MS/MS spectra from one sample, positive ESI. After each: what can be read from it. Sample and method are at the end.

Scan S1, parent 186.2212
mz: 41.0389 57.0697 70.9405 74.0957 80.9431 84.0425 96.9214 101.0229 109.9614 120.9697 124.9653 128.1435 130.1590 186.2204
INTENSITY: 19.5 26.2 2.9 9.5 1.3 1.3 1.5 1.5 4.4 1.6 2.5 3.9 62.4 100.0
Fragments: 130.1590 C8H20N+, 57.0697 C4H9+, 41.0389 C3H5+. Ion formula C12H28N+; adduct and structure open. Class: Organonitrogen compounds. Estimated probability 1.00.

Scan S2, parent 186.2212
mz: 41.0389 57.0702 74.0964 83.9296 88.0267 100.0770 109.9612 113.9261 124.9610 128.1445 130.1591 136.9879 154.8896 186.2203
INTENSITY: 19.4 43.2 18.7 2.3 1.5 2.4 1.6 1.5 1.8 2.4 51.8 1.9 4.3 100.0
Peaks explained: 130.1591 C8H20N+, 57.0702 C4H9+, 41.0389 C3H5+. Ion formula C12H28N+; adduct and structure open. Estimated probability 1.00.

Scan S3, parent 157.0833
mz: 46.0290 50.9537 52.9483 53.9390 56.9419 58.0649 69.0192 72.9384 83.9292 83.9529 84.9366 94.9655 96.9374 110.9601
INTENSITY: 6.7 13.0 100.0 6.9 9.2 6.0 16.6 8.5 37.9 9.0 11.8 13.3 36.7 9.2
Unknown.

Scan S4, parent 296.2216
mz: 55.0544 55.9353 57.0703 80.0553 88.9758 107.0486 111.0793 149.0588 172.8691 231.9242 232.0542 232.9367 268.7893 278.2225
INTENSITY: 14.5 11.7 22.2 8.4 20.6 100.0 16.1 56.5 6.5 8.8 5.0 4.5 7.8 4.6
Fragment formulas: 149.0588 C9H9O2+, 111.0793 C7H11O+, 107.0486 C7H7O+, 57.0703 C4H9+. Ion formula C17H30NO3+; adduct and structure open. Estimated probability 0.97.

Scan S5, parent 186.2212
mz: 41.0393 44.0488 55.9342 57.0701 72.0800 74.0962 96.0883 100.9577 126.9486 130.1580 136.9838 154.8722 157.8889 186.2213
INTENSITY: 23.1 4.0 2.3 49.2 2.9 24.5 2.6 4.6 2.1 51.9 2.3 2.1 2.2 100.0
Main product ions: 130.1580 C8H20N+, 74.0962 C4H12N+, 57.0701 C4H9+. Ion formula C12H28N+; adduct and structure open. Class: Organonitrogen compounds. Estimated probability 1.00.

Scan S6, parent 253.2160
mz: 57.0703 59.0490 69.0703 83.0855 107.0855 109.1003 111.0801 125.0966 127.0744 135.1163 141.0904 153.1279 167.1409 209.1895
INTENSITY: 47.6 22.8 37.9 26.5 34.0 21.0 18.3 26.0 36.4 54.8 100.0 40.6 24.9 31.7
Assigned ions: 153.1279 C10H17O+, 141.0904 C8H13O2+, 135.1163 C10H15+, 57.0703 C4H9+. C16H29O2+; most likely C16H28O2 as [M+H]+. No structure assigned. Estimated probability 0.78.

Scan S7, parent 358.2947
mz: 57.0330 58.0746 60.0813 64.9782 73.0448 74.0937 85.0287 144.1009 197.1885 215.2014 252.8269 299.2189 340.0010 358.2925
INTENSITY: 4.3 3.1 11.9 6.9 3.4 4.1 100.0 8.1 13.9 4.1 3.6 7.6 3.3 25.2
Fragment formulas: 197.1885 C13H25O+, 144.1009 C7H14NO2+, 85.0287 C4H5O2+, 60.0813 C3H10N+. Fragments are those of a acylcarnitine. Mass fits CAR 13:0, C20H39NO4, as [M+H]+. The spectrum gives chain length, not branching or attachment site.

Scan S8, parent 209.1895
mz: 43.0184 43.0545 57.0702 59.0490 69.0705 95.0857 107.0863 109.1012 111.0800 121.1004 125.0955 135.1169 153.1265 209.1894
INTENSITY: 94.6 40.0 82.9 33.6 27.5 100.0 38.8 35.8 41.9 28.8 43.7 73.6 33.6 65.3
Main product ions: 135.1169 C10H15+, 125.0955 C8H13O+, 111.0800 C7H11O+, 95.0857 C7H11+, 57.0702 C4H9+, 43.0184 C2H3O+. Ion formula C14H25O+; adduct and structure open. Estimated probability 1.00.

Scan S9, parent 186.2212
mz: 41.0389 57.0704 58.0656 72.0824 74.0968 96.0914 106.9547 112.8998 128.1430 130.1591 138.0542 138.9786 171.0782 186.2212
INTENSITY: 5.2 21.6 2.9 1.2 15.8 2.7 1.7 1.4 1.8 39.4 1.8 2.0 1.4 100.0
Main product ions: 130.1591 C8H20N+, 128.1430 C8H18N+, 74.0968 C4H12N+, 58.0656 C3H8N+, 57.0704 C4H9+, 41.0389 C3H5+. Ion formula C12H28N+; adduct and structure open. Class: Organonitrogen compounds. Estimated probability 1.00.

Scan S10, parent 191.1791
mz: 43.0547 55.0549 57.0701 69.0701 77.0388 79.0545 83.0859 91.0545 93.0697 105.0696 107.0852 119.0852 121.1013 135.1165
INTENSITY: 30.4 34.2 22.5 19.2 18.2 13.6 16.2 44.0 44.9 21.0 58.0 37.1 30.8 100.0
Peaks explained: 135.1165 C10H15+, 107.0852 C8H11+, 93.0697 C7H9+, 91.0545 C7H7+. Ion formula C14H23+; adduct and structure open. Estimated probability 1.00.

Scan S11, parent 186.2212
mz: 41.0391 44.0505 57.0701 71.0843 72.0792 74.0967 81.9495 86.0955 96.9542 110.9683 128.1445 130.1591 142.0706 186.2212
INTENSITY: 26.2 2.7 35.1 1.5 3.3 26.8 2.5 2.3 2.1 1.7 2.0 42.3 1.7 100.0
Fragments: 130.1591 C8H20N+, 74.0967 C4H12N+, 57.0701 C4H9+. Ion formula C12H28N+; adduct and structure open. Class: Organonitrogen compounds. Estimated probability 1.00.

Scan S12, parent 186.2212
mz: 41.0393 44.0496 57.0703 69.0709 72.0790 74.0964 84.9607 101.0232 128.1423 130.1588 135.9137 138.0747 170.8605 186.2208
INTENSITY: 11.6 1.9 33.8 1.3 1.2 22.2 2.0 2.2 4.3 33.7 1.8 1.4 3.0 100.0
Fragments: 130.1588 C8H20N+, 74.0964 C4H12N+, 57.0703 C4H9+. Ion formula C12H28N+; adduct and structure open. Estimated probability 1.00.

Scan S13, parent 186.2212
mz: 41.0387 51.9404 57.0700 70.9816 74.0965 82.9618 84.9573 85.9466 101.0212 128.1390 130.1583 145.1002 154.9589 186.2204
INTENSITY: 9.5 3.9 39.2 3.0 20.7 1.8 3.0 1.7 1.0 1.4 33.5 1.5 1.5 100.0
Assigned ions: 130.1583 C8H20N+, 57.0700 C4H9+. Ion formula C12H28N+; adduct and structure open. Estimated probability 1.00.

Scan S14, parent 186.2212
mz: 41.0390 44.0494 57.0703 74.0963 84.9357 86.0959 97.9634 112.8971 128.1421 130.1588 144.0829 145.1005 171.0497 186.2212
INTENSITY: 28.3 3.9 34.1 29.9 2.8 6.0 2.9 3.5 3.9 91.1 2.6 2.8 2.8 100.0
Fragment formulas: 130.1588 C8H20N+, 74.0963 C4H12N+, 57.0703 C4H9+, 41.0390 C3H5+. Ion formula C12H28N+; adduct and structure open. Class: Organonitrogen compounds. Estimated probability 1.00.

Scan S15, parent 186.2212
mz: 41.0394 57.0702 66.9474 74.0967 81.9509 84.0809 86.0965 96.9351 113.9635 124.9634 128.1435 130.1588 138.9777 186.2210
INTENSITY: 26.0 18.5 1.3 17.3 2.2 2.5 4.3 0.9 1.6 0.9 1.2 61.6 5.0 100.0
Peaks explained: 130.1588 C8H20N+, 57.0702 C4H9+, 41.0394 C3H5+. Ion formula C12H28N+; adduct and structure open. Class: Organonitrogen compounds. Estimated probability 1.00.

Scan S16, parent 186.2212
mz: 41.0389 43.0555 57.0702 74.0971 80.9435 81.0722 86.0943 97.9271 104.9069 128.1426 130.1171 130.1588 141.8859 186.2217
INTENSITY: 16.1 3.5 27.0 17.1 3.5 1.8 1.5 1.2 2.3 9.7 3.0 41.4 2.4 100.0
Assigned ions: 130.1588 C8H20N+, 74.0971 C4H12N+, 57.0702 C4H9+, 41.0389 C3H5+. Ion formula C12H28N+; adduct and structure open. Class: Organonitrogen compounds. Estimated probability 1.00.

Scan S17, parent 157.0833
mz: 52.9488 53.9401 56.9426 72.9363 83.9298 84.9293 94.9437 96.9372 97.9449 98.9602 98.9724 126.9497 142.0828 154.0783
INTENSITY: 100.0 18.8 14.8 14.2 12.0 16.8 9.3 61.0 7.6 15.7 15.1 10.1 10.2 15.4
No annotation.

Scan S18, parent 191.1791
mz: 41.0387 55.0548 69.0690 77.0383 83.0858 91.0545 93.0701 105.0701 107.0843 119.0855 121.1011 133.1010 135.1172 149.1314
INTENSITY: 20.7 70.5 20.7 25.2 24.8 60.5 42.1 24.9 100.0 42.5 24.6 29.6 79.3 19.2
Assigned ions: 135.1172 C10H15+, 107.0843 C8H11+, 55.0548 C4H7+. Ion formula C14H23+; adduct and structure open. May be an in-source fragment. Estimated probability 1.00.

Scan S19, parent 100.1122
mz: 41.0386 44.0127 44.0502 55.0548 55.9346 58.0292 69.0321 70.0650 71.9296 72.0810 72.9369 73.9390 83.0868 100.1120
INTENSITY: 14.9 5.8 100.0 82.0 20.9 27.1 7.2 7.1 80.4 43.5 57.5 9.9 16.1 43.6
Assigned ions: 72.0810 C4H10N+, 55.0548 C4H7+, 44.0502 C2H6N+. C6H14N+; most likely C6H13N as [M+H]+. No structure assigned. Estimated probability 0.96.
Ranked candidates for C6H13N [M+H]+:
  CC1CCCCN1 (0.23)
  4-Methylpiperidine, CC1CCNCC1 (0.06)
  Hexamethyleneimine, C1CCCNCC1 (0.05)
  Cyclohexylamine, NC1CCCCC1 (0.05)
  other (0.61)

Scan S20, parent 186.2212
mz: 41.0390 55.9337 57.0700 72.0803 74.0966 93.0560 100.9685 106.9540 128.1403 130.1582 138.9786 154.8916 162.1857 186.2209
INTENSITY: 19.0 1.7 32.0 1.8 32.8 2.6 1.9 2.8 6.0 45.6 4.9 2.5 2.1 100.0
Ion formula C12H28N+; adduct and structure open. Class: Organonitrogen compounds. Estimated probability 1.00.

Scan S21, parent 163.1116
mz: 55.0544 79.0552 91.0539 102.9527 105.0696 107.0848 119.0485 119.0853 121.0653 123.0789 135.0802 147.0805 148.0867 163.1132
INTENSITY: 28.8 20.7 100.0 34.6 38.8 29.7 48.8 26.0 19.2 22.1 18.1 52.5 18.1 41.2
Assigned ions: 147.0805 C10H11O+, 119.0485 C8H7O+, 107.0848 C8H11+, 105.0696 C8H9+, 91.0539 C7H7+, 55.0544 C4H7+. Ion formula C11H15O+; adduct and structure open. Estimated probability 1.00.
Ranked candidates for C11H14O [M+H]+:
  4'-Isopropylacetophenone, CC(=O)c1ccc(C(C)C)cc1 (0.12)
  other (0.88)

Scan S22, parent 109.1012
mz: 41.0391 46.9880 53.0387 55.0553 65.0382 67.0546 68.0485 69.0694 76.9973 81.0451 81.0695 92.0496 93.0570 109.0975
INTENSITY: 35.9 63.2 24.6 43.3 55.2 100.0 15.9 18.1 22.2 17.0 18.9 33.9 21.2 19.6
Fragment formulas: 67.0546 C5H7+, 65.0382 C5H5+, 41.0391 C3H5+. Ion formula C8H13+; adduct and structure open. Estimated probability 0.95.

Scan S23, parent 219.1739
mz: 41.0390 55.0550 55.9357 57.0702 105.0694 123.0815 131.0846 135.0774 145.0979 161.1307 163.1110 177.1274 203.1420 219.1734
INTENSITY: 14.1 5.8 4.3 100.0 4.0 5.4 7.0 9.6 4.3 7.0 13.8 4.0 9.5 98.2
Fragments: 57.0702 C4H9+, 41.0390 C3H5+. Ion formula C15H23O+; adduct and structure open. Estimated probability 1.00.

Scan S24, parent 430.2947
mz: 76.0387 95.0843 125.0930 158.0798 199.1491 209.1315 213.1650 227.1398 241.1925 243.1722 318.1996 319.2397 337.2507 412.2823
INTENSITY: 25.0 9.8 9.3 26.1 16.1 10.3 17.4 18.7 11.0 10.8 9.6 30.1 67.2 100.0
Assigned ions: 412.2823 C26H38NO3+, 337.2507 C24H33O+, 319.2397 C24H31+, 243.1722 C17H23O+, 158.0798 C7H12NO3+, 76.0387 C2H6NO2+. Ion formula C26H40NO4+; adduct and structure open. Class: Steroids and steroid derivatives. Estimated probability 1.00.

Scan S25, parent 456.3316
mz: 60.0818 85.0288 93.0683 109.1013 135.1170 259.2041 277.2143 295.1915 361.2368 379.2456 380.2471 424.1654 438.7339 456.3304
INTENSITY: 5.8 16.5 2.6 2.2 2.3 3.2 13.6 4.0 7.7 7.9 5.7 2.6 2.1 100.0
Fragment formulas: 379.2456 C22H35O5+, 361.2368 C22H33O4+, 277.2143 C18H29O2+, 135.1170 C10H15+, 109.1013 C8H13+, 85.0288 C4H5O2+. Level 3: CAR 18:2;O2 | C25H45NO6 | [M+H]+.

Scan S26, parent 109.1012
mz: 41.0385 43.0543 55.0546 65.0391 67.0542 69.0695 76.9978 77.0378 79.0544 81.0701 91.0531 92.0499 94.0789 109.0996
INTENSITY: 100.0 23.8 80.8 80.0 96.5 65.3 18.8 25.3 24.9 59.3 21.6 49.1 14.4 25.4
Ion formula C8H13+; adduct and structure open. Estimated probability 0.99.

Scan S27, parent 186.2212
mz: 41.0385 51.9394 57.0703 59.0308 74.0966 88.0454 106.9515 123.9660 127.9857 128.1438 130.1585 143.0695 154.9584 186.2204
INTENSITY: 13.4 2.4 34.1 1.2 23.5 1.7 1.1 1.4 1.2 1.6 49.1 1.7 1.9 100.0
Peaks explained: 130.1585 C8H20N+, 74.0966 C4H12N+, 57.0703 C4H9+, 41.0385 C3H5+. Ion formula C12H28N+; adduct and structure open. Class: Organonitrogen compounds. Estimated probability 1.00.

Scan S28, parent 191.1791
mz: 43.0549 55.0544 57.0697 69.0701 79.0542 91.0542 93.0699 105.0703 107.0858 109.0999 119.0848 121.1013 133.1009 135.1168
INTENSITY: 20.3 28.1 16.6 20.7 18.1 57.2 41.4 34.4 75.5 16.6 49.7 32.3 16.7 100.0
Assigned ions: 135.1168 C10H15+, 119.0848 C9H11+, 107.0858 C8H11+, 91.0542 C7H7+. Ion formula C14H23+; adduct and structure open. Estimated probability 1.00.

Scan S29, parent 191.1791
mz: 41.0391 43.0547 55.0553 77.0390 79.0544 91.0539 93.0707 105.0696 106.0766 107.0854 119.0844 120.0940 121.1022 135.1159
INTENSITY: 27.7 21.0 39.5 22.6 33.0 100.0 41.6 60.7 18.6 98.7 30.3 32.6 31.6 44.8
Fragments: 107.0854 C8H11+, 105.0696 C8H9+, 91.0539 C7H7+. Ion formula C14H23+; adduct and structure open. May be an in-source fragment. Estimated probability 1.00.

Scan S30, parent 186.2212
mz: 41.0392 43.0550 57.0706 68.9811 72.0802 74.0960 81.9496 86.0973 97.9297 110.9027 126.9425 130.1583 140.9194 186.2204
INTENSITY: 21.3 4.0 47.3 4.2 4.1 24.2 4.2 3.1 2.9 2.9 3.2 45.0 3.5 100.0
Assigned ions: 130.1583 C8H20N+, 74.0960 C4H12N+, 57.0706 C4H9+, 41.0392 C3H5+. Ion formula C12H28N+; adduct and structure open. Class: Organonitrogen compounds. Estimated probability 1.00.

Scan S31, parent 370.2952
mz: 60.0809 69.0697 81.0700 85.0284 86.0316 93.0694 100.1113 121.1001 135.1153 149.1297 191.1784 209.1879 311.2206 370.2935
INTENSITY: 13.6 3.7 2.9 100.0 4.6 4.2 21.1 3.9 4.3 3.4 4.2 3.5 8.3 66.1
Fragment formulas: 311.2206 C18H31O4+, 191.1784 C14H23+, 100.1113 C6H14N+, 93.0694 C7H9+, 85.0284 C4H5O2+, 60.0809 C3H10N+. acylcarnitine; CAR 14:1; C21H39NO4; [M+H]+. The chain is known only by its carbons and double bonds.

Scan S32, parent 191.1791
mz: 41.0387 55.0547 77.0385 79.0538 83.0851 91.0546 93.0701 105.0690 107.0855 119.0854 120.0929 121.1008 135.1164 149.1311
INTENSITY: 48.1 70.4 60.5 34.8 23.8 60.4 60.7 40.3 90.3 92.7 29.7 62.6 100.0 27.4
Main product ions: 135.1164 C10H15+, 119.0854 C9H11+. Ion formula C14H23+; adduct and structure open. May be an in-source fragment. Estimated probability 1.00.

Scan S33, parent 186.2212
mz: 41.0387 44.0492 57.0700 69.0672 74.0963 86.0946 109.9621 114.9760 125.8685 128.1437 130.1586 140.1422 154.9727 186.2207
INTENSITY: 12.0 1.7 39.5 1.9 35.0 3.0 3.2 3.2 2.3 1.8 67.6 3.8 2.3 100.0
Main product ions: 130.1586 C8H20N+, 74.0963 C4H12N+, 57.0700 C4H9+. Ion formula C12H28N+; adduct and structure open. Class: Organonitrogen compounds. Estimated probability 1.00.

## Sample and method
Organism: Homo sapiens
Instrument: 6545 Q-TOF LC/MS
Title: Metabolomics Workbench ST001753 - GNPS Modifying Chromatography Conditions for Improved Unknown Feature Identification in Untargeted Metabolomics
